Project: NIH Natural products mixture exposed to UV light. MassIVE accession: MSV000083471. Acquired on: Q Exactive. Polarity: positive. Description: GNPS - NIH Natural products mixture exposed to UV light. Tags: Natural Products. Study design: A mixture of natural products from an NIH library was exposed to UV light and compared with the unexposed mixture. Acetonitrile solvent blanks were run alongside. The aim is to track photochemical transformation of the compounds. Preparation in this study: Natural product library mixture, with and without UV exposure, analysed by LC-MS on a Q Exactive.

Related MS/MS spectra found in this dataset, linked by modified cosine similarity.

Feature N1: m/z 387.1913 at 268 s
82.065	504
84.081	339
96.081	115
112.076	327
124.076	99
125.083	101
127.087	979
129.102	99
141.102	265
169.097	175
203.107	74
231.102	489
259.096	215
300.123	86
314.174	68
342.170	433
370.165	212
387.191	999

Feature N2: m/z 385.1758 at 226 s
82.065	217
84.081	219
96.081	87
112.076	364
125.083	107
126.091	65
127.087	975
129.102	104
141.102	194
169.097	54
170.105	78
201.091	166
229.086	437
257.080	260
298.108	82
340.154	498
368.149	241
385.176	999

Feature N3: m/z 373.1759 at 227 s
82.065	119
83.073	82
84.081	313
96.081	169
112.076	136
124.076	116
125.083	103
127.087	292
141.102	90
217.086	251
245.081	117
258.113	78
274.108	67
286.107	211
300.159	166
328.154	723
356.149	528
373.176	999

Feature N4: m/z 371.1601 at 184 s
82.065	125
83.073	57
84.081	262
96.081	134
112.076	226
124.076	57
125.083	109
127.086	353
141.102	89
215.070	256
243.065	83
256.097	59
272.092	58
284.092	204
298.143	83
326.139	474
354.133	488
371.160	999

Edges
N2 to N1: +2.016, +H2
N4 to N2: +14.016, +CH2
N4 to N3: +2.016, +H2

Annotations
N1: CCCc1cc(=O)oc2c(C)c(OCC(=O)N3CCC(C(N)=O)CC3)ccc12 or a close isomer (C21H26N2O5, [M+H]+). Class: Coumarins and derivatives.
N2: NC(=O)C1CCN(C(=O)COc2ccc3c4c(c(=O)oc3c2)CCCC4)CC1 or a close isomer (C21H24N2O5, [M+H]+). Class: Coumarins and derivatives.
N4: Composition C20H23N2O5+; not identified further. Class: Coumarins and derivatives.
N3: Composition C20H25N2O5+; not identified further. Class: Coumarins and derivatives.
